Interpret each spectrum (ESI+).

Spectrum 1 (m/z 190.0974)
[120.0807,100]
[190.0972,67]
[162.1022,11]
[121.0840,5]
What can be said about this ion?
Likely formula C10H11N3O ([M+H]+, ion C10H12N3O+). It comes off at 1.2 min.
Candidates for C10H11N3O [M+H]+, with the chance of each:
  2-amino-4-benzyl-1,4-dihydroimidazol-5-one, NC1=NC(Cc2ccccc2)C(=O)N1 13%
  none of these 87%
Peak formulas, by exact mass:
  120.0807 = C8H10N+
  162.1022 = C9H12N3+
  190.0972 = precursor

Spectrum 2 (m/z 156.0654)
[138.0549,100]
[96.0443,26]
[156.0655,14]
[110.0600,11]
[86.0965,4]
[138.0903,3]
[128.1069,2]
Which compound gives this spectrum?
Likely formula C7H9NO3 ([M+H]+, ion C7H10NO3+). It comes off at 1.5 min.
Candidates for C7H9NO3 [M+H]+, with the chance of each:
  3-(5-oxo-1,2-dihydropyrrol-4-yl)propanoic acid, O=C(O)CCC1=CCNC1=O 21%
  3-(5-methyl-1,3-oxazol-4-yl)propanoic acid, Cc1ocnc1CCC(=O)O 5%
  none of these 74%
Peak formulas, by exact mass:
  96.0443 = C5H6NO+
  110.0600 = C6H8NO+
  138.0549 = C7H8NO2+
  156.0655 = precursor

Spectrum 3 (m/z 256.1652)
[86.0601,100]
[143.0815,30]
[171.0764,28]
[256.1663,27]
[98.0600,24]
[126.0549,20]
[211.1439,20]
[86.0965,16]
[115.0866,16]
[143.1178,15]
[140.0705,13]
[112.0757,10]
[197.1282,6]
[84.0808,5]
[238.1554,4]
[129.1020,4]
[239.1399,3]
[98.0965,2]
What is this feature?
Ion formula C12H22N3O3+; adduct and structure open. It comes off at 1.6 min.
Peak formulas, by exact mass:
  84.0808 = C5H10N+
  86.0601 = C4H8NO+
  86.0965 = C5H12N+
  98.0600 = C5H8NO+
  112.0757 = C6H10NO+
  115.0866 = C5H11N2O+
  126.0549 = C6H8NO2+
  129.1020 = C6H13N2O+
  140.0705 = C7H10NO2+
  143.0815 = C6H11N2O2+
  143.1178 = C7H15N2O+
  171.0764 = C7H11N2O3+
  197.1282 = C10H17N2O2+
  211.1439 = C11H19N2O2+
  238.1554 = C12H20N3O2+
  256.1663 = precursor

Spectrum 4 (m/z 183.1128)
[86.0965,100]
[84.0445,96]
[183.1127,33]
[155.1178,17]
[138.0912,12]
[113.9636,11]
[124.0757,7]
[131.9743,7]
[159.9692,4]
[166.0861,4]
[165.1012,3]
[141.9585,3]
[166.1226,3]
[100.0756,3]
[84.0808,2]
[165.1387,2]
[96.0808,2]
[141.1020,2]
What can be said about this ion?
Best ion formula, uncertain: C9H15N2O2+. It comes off at 1.6 min.
Peak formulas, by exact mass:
  84.0445 = C4H6NO+
  86.0965 = C5H12N+
  124.0757 = C7H10NO+
  138.0912 = C8H12NO+
  155.1178 = C8H15N2O+
  183.1127 = precursor

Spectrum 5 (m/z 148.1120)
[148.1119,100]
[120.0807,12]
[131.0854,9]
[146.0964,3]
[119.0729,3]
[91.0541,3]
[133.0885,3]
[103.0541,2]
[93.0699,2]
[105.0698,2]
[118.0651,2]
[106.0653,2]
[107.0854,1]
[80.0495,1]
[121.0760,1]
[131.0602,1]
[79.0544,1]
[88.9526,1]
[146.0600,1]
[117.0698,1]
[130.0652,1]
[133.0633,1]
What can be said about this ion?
Ion formula C10H14N+; adduct and structure open. It comes off at 1.7 min.
Peak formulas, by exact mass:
  79.0544 = C6H7+
  80.0495 = C5H6N+
  91.0541 = C7H7+
  93.0699 = C7H9+
  103.0541 = C8H7+
  105.0698 = C8H9+
  106.0653 = C7H8N+
  107.0854 = C8H11+
  117.0698 = C9H9+
  118.0651 = C8H8N+
  119.0729 = C8H9N+•
  120.0807 = C8H10N+
  131.0854 = C10H11+
  148.1119 = precursor

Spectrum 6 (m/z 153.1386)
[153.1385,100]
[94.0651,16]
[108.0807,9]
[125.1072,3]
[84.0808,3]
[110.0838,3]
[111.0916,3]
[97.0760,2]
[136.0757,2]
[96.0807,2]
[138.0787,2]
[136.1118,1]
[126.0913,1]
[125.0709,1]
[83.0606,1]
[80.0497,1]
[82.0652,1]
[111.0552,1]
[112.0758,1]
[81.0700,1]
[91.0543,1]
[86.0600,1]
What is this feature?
Ion formula C9H17N2+; adduct and structure open. It comes off at 1.7 min.
Peak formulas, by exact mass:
  80.0497 = C5H6N+
  81.0700 = C6H9+
  82.0652 = C5H8N+
  83.0606 = C4H7N2+
  84.0808 = C5H10N+
  94.0651 = C6H8N+
  96.0807 = C6H10N+
  97.0760 = C5H9N2+
  108.0807 = C7H10N+
  111.0916 = C6H11N2+
  125.1072 = C7H13N2+
  136.1118 = C9H14N+
  153.1385 = precursor

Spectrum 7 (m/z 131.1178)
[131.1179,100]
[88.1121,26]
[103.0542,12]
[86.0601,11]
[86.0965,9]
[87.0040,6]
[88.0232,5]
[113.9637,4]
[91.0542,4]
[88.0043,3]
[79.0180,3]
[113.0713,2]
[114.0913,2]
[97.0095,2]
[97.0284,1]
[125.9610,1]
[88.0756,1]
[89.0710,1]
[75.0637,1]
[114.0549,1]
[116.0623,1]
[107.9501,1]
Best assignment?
Likely formula C6H14N2O ([M+H]+, ion C6H15N2O+). Class: Organic carbonic acids and derivatives. It comes off at 1.9 min.
Peak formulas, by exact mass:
  86.0601 = C4H8NO+
  86.0965 = C5H12N+
  88.1121 = C5H14N+
  114.0913 = C6H12NO+
  131.1179 = precursor

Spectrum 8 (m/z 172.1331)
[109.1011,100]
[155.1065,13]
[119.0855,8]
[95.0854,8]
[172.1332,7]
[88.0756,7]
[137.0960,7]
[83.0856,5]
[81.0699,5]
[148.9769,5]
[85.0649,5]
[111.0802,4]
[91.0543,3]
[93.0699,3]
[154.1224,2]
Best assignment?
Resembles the [M+H]+ spectrum of FA 9:2 (m/z 155.1067); the precursor differs by +H3N. Ion formula C9H18NO2+. Treat the relationship as a lead only. It comes off at 2.1 min.
Peak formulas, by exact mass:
  81.0699 = C6H9+
  83.0856 = C6H11+
  85.0649 = C5H9O+
  88.0756 = C4H10NO+
  91.0543 = C7H7+
  93.0699 = C7H9+
  95.0854 = C7H11+
  109.1011 = C8H13+
  111.0802 = C7H11O+
  119.0855 = C9H11+
  137.0960 = C9H13O+
  154.1224 = C9H16NO+
  155.1065 = C9H15O2+
  172.1332 = precursor

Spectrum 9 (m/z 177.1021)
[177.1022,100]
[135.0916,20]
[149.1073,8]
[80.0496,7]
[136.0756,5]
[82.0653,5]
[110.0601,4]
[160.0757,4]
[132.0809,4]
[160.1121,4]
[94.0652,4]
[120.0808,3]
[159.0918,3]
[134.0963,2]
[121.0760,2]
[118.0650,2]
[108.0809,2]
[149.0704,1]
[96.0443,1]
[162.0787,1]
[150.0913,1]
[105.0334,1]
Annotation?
Ion formula C10H13N2O+; adduct and structure open. It comes off at 2.1 min.
Candidates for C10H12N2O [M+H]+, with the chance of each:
  1-methyl-5-(1H-pyrrol-2-ylmethylidene)pyrrolidin-2-one, CN1C(=O)CCC1=Cc1ccc[nH]1 10%
  none of these 90%
Peak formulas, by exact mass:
  80.0496 = C5H6N+
  82.0653 = C5H8N+
  94.0652 = C6H8N+
  96.0443 = C5H6NO+
  105.0334 = C7H5O+
  108.0809 = C7H10N+
  110.0601 = C6H8NO+
  118.0650 = C8H8N+
  120.0808 = C8H10N+
  121.0760 = C7H9N2+
  132.0809 = C9H10N+
  134.0963 = C9H12N+
  135.0916 = C8H11N2+
  136.0756 = C8H10NO+
  149.0704 = C8H9N2O+
  149.1073 = C9H13N2+
  150.0913 = C9H12NO+
  159.0918 = C10H11N2+
  160.0757 = C10H10NO+
  177.1022 = precursor

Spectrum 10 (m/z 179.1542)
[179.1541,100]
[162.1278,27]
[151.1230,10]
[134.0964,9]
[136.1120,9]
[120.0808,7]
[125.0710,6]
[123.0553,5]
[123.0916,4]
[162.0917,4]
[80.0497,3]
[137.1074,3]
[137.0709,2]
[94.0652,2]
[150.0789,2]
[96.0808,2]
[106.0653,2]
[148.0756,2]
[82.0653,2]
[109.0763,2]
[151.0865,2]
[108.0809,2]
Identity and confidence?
Likely formula C11H18N2 ([M+H]+, ion C11H19N2+). It comes off at 2.1 min.
Peak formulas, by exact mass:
  80.0497 = C5H6N+
  82.0653 = C5H8N+
  94.0652 = C6H8N+
  96.0808 = C6H10N+
  106.0653 = C7H8N+
  108.0809 = C7H10N+
  109.0763 = C6H9N2+
  120.0808 = C8H10N+
  123.0916 = C7H11N2+
  134.0964 = C9H12N+
  136.1120 = C9H14N+
  137.1074 = C8H13N2+
  151.1230 = C9H15N2+
  162.1278 = C11H16N+
  179.1541 = precursor

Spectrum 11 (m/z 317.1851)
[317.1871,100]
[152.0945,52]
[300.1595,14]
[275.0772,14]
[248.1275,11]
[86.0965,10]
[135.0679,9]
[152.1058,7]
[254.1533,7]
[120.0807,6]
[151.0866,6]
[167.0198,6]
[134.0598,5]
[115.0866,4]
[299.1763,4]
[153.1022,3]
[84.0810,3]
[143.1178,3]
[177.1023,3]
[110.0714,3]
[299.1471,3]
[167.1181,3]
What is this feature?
Level 4: C18H24N2O3 | [M+H]+. It comes off at 2.2 min.
Peak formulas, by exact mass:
  84.0810 = C5H10N+
  86.0965 = C5H12N+
  115.0866 = C5H11N2O+
  120.0807 = C8H10N+
  134.0598 = C8H8NO+
  135.0679 = C8H9NO+•
  143.1178 = C7H15N2O+
  151.0866 = C8H11N2O+
  152.0945 = C8H12N2O+•
  153.1022 = C8H13N2O+
  167.1181 = C9H15N2O+
  177.1023 = C10H13N2O+
  248.1275 = C14H18NO3+
  254.1533 = C17H20NO+
  299.1763 = C18H23N2O2+
  300.1595 = C18H22NO3+
  317.1871 = precursor

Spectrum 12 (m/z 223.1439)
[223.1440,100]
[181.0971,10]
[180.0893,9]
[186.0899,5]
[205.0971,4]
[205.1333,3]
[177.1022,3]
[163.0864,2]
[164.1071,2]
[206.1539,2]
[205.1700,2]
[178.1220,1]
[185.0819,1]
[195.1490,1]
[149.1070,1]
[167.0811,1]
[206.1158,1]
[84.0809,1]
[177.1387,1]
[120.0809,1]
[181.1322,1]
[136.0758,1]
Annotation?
Ion formula C12H19N2O2+; adduct and structure open. It comes off at 2.2 min.
Peak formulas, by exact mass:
  84.0809 = C5H10N+
  120.0809 = C8H10N+
  136.0758 = C8H10NO+
  149.1070 = C9H13N2+
  163.0864 = C9H11N2O+
  164.1071 = C10H14NO+
  167.0811 = C8H11N2O2+
  177.1022 = C10H13N2O+
  177.1387 = C11H17N2+
  178.1220 = C11H16NO+
  180.0893 = C9H12N2O2+•
  181.0971 = C9H13N2O2+
  195.1490 = C11H19N2O+
  205.1333 = C12H17N2O+
  223.1440 = precursor

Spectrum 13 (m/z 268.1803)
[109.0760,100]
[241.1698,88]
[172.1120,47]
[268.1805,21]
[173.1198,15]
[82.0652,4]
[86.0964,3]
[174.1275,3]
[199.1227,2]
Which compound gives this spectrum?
Ion formula C17H22N3+; adduct and structure open. It comes off at 2.2 min.
Peak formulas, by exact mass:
  109.0760 = C6H9N2+
  172.1120 = C12H14N+
  173.1198 = C12H15N+•
  241.1698 = C16H21N2+
  268.1805 = precursor

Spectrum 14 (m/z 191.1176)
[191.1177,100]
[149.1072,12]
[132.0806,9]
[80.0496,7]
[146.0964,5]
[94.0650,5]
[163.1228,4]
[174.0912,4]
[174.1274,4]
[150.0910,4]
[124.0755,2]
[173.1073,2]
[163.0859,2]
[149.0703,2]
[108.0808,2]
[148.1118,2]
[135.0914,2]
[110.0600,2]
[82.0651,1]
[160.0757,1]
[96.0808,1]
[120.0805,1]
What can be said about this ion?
Ion formula C11H15N2O+; adduct and structure open. It comes off at 2.5 min.
Peak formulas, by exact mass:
  80.0496 = C5H6N+
  82.0651 = C5H8N+
  94.0650 = C6H8N+
  96.0808 = C6H10N+
  108.0808 = C7H10N+
  110.0600 = C6H8NO+
  120.0805 = C8H10N+
  124.0755 = C7H10NO+
  132.0806 = C9H10N+
  135.0914 = C8H11N2+
  146.0964 = C10H12N+
  148.1118 = C10H14N+
  149.0703 = C8H9N2O+
  149.1072 = C9H13N2+
  150.0910 = C9H12NO+
  160.0757 = C10H10NO+
  163.0859 = C9H11N2O+
  163.1228 = C10H15N2+
  173.1073 = C11H13N2+
  174.0912 = C11H12NO+
  191.1177 = precursor

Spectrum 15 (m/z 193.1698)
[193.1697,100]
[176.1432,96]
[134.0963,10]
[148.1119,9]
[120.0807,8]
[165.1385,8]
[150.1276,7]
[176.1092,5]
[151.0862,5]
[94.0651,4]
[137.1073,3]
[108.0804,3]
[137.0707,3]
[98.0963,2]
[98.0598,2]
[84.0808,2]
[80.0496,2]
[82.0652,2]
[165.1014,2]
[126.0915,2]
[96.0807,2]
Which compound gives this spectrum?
Likely formula C12H20N2 ([M+H]+, ion C12H21N2+). It comes off at 2.5 min.
Peak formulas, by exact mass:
  94.0651 = C6H8N+
  120.0807 = C8H10N+
  134.0963 = C9H12N+
  148.1119 = C10H14N+
  150.1276 = C10H16N+
  165.1385 = C10H17N2+
  176.1432 = C12H18N+
  193.1697 = precursor

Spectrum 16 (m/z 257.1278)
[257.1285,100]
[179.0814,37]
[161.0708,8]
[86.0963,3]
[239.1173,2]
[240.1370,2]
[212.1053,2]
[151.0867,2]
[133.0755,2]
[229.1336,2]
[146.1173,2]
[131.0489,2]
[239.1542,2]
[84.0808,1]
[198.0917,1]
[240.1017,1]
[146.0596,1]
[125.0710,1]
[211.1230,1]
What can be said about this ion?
Ion formula C15H17N2O2+; adduct and structure open. It comes off at 2.5 min.
Peak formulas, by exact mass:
  86.0963 = C5H12N+
  131.0489 = C9H7O+
  133.0755 = C8H9N2+
  151.0867 = C8H11N2O+
  161.0708 = C9H9N2O+
  179.0814 = C9H11N2O2+
  229.1336 = C14H17N2O+
  239.1173 = C15H15N2O+
  257.1285 = precursor

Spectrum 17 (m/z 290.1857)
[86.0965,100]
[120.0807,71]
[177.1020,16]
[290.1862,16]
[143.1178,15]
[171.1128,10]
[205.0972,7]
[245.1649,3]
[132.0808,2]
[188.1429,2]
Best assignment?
Level 4: C16H23N3O2 | [M+H]+. It comes off at 2.6 min.
Peak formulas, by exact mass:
  86.0965 = C5H12N+
  120.0807 = C8H10N+
  143.1178 = C7H15N2O+
  171.1128 = C8H15N2O2+
  177.1020 = C10H13N2O+
  205.0972 = C11H13N2O2+
  290.1862 = precursor

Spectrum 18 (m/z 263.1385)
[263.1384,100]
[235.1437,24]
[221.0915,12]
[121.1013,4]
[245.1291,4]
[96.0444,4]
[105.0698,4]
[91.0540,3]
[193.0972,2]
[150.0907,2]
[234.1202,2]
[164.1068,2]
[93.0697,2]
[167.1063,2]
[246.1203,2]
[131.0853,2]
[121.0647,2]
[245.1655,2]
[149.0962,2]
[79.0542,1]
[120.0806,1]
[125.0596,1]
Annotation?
Ion formula C14H19N2O3+; adduct and structure open. It comes off at 2.8 min.
Peak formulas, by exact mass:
  79.0542 = C6H7+
  91.0540 = C7H7+
  93.0697 = C7H9+
  96.0444 = C5H6NO+
  105.0698 = C8H9+
  120.0806 = C8H10N+
  121.0647 = C8H9O+
  121.1013 = C9H13+
  125.0596 = C7H9O2+
  131.0853 = C10H11+
  149.0962 = C10H13O+
  150.0907 = C9H12NO+
  164.1068 = C10H14NO+
  167.1063 = C10H15O2+
  193.0972 = C10H13N2O2+
  221.0915 = C11H13N2O3+
  235.1437 = C13H19N2O2+
  245.1291 = C14H17N2O2+
  263.1384 = precursor

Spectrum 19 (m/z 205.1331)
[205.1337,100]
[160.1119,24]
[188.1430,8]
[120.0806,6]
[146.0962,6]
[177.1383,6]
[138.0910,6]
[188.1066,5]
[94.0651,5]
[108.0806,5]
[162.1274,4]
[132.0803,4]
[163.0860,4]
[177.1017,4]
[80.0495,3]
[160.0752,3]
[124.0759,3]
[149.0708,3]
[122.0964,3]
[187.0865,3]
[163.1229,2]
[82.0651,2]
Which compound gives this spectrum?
Ion formula C12H17N2O+; adduct and structure open. It comes off at 2.8 min.
Peak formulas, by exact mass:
  80.0495 = C5H6N+
  82.0651 = C5H8N+
  94.0651 = C6H8N+
  108.0806 = C7H10N+
  120.0806 = C8H10N+
  122.0964 = C8H12N+
  124.0759 = C7H10NO+
  132.0803 = C9H10N+
  138.0910 = C8H12NO+
  146.0962 = C10H12N+
  149.0708 = C8H9N2O+
  160.0752 = C10H10NO+
  160.1119 = C11H14N+
  162.1274 = C11H16N+
  163.0860 = C9H11N2O+
  163.1229 = C10H15N2+
  177.1017 = C10H13N2O+
  177.1383 = C11H17N2+
  188.1066 = C12H14NO+
  205.1337 = precursor

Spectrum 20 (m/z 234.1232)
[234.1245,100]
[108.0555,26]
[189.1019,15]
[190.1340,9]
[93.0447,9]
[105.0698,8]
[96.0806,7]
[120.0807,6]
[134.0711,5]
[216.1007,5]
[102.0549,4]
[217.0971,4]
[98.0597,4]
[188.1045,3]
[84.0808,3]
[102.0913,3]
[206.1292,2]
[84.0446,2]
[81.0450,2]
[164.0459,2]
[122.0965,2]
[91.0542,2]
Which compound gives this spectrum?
Ion formula C12H16N3O2+; adduct and structure open. It comes off at 2.8 min.
Peak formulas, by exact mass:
  81.0450 = C4H5N2+
  84.0446 = C4H6NO+
  84.0808 = C5H10N+
  91.0542 = C7H7+
  93.0447 = C5H5N2+
  96.0806 = C6H10N+
  98.0597 = C5H8NO+
  102.0549 = C4H8NO2+
  102.0913 = C5H12NO+
  105.0698 = C8H9+
  108.0555 = C5H6N3+
  120.0807 = C8H10N+
  122.0965 = C8H12N+
  134.0711 = C7H8N3+
  164.0459 = C7H6N3O2+
  189.1019 = C11H13N2O+
  190.1340 = C11H16N3+
  206.1292 = C11H16N3O+
  217.0971 = C12H13N2O2+
  234.1245 = precursor

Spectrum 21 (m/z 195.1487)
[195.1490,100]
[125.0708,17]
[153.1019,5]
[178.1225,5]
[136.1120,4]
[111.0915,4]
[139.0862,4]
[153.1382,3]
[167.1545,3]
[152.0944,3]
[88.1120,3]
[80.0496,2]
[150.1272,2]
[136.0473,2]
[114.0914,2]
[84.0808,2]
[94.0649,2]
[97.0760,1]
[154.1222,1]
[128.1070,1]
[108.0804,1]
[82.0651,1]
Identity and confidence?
Ion formula C11H19N2O+; adduct and structure open. It comes off at 2.9 min.
Peak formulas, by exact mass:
  80.0496 = C5H6N+
  82.0651 = C5H8N+
  84.0808 = C5H10N+
  88.1120 = C5H14N+
  94.0649 = C6H8N+
  97.0760 = C5H9N2+
  108.0804 = C7H10N+
  111.0915 = C6H11N2+
  114.0914 = C6H12NO+
  125.0708 = C6H9N2O+
  128.1070 = C7H14NO+
  136.1120 = C9H14N+
  139.0862 = C7H11N2O+
  150.1272 = C10H16N+
  152.0944 = C8H12N2O+•
  153.1019 = C8H13N2O+
  153.1382 = C9H17N2+
  154.1222 = C9H16NO+
  167.1545 = C10H19N2+
  178.1225 = C11H16NO+
  195.1490 = precursor

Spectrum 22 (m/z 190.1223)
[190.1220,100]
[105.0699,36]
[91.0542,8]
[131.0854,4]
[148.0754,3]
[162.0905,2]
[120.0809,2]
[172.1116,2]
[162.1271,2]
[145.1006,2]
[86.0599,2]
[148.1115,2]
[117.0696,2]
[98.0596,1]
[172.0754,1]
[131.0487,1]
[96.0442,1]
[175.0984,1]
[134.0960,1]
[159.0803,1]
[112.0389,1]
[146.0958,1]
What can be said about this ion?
Ion formula C12H16NO+; adduct and structure open. It comes off at 3.0 min.
Peak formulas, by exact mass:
  86.0599 = C4H8NO+
  91.0542 = C7H7+
  105.0699 = C8H9+
  117.0696 = C9H9+
  120.0809 = C8H10N+
  131.0854 = C10H11+
  145.1006 = C11H13+
  148.0754 = C9H10NO+
  148.1115 = C10H14N+
  162.0905 = C10H12NO+
  162.1271 = C11H16N+
  172.1116 = C12H14N+
  190.1220 = precursor

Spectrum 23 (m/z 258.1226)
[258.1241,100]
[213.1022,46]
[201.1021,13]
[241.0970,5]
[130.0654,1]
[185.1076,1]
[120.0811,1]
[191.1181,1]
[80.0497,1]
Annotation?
Ion formula C14H16N3O2+; adduct and structure open. It comes off at 3.0 min.
Peak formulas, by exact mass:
  201.1021 = C12H13N2O+
  213.1022 = C13H13N2O+
  241.0970 = C14H13N2O2+
  258.1241 = precursor

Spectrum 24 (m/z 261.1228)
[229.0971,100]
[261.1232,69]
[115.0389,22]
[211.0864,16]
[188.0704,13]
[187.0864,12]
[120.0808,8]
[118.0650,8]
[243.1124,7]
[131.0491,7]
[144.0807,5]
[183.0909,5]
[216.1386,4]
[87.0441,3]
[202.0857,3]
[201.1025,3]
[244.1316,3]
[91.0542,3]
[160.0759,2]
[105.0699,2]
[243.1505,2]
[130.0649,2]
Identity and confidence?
Ion formula C14H17N2O3+; adduct and structure open. It comes off at 3.1 min.
Peak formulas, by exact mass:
  115.0389 = C5H7O3+
  118.0650 = C8H8N+
  120.0808 = C8H10N+
  131.0491 = C9H7O+
  144.0807 = C10H10N+
  183.0909 = C12H11N2+
  187.0864 = C11H11N2O+
  188.0704 = C11H10NO2+
  211.0864 = C13H11N2O+
  229.0971 = C13H13N2O2+
  243.1124 = C14H15N2O2+
  261.1232 = precursor

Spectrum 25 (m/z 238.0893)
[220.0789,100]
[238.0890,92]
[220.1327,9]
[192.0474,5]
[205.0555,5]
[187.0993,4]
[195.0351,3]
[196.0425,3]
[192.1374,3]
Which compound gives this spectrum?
Best ion formula, uncertain: C12H16NO2S+. It comes off at 3.1 min.
Peak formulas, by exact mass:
  192.0474 = C10H10NOS+
  220.0789 = C12H14NOS+
  238.0890 = precursor

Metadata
Organism or sample type: Homo sapiens
MS platform: Q Exactive
Sample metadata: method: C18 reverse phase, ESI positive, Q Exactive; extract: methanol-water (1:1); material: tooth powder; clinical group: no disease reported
Title: phase2 1000 teeth
